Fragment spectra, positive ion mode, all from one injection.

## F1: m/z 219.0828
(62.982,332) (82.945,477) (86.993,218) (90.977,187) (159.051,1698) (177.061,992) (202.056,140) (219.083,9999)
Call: Not annotated.

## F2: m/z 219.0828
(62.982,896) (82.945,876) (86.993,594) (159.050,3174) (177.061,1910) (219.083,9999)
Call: Not annotated.

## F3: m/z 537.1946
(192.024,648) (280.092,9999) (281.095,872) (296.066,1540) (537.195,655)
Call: C8H20NO6P, seen as [2M+Na]+; assigned to Glycero-3-phosphocholine, C[N+](C)(C)CCOP(=O)([O-])OCC(O)CO. Class: Glycerophospholipids. Another ion of the same compound would help confirm this. Estimated probability 0.91.
Annotated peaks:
  280.092: C8H20NNaO6P+
  296.066: C6H20NO8P2+
  537.195: C16H40N2NaO12P2+ (precursor)

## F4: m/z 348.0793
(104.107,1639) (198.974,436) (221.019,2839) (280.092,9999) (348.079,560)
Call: No confident match or formula.

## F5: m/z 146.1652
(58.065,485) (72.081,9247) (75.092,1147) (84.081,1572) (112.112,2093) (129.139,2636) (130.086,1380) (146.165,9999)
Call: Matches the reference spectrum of spermidine. Formula C7H19N3, ion [M+H]+, structure NCCCCNCCCN. Compound class: Organic nitrogen compounds > Organonitrogen compounds.
Annotated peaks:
  58.065: C3H8N+ (loss of C4H12N2)
  72.081: C4H10N+ (loss of C3H10N2)
  75.092: C3H11N2+ (loss of C4H9N)
  129.139: C7H17N2+ (loss of NH3)
  146.165: C7H20N3+ (precursor)

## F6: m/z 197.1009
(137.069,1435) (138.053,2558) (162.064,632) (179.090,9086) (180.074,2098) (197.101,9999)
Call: Putatively Arginine (C6H14N4O2, [M+Na]+): N=C(N)NCCCC(N)C(=O)O.
Annotated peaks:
  137.069: C5H10N2NaO+ (loss of CH4N2O)
  138.053: C5H9NNaO2+ (loss of CH5N3)
  179.090: C6H12N4NaO+ (loss of H2O)
  180.074: C6H11N3NaO2+ (loss of NH3)
  197.101: C6H14N4NaO2+ (precursor)

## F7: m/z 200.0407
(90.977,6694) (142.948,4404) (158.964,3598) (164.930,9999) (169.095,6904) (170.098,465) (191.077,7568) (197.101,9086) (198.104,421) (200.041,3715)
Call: Unassigned.

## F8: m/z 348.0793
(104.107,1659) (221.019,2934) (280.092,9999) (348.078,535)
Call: Unassigned.

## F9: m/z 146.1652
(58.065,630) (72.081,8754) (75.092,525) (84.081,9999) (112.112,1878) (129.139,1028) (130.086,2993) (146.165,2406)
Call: Level 2: spermidine | C7H19N3 | [M+H]+ | NCCCCNCCCN. Compound class: Organonitrogen compounds.
Annotated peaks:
  58.065: C3H8N+ (loss of C4H12N2)
  72.081: C4H10N+ (loss of C3H10N2)
  75.092: C3H11N2+ (loss of C4H9N)
  129.139: C7H17N2+ (loss of NH3)
  146.165: C7H20N3+ (precursor)

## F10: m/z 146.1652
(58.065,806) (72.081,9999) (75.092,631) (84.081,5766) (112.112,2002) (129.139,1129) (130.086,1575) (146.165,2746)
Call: C7H19N3, seen as [M+H]+. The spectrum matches spermidine, NCCCCNCCCN (MSI level 2). Belongs to Organonitrogen compounds.
Annotated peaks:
  58.065: C3H8N+ (loss of C4H12N2)
  72.081: C4H10N+ (loss of C3H10N2)
  75.092: C3H11N2+ (loss of C4H9N)
  129.139: C7H17N2+ (loss of NH3)
  146.165: C7H20N3+ (precursor)

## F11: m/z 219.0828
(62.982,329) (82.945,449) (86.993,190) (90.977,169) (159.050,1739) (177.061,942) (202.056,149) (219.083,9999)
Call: Not annotated.

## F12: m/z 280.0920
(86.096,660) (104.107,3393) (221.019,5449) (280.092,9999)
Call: C8H20NO6P, seen as [M+Na]+; assigned to Glycero-3-phosphocholine, C[N+](C)(C)CCOP(=O)([O-])OCC(O)CO. Class: Glycerophospholipids. Estimated probability 0.98.
Annotated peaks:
  86.096: C5H12N+
  104.107: C5H14NO+ choline
  221.019: C5H11NaO6P+ (loss of C3H9N)
  280.092: C8H20NNaO6P+ (precursor)
Chance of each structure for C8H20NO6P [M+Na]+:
  0.98 Glycero-3-phosphocholine, C[N+](C)(C)CCOP(=O)([O-])OCC(O)CO
  0.02 none of these
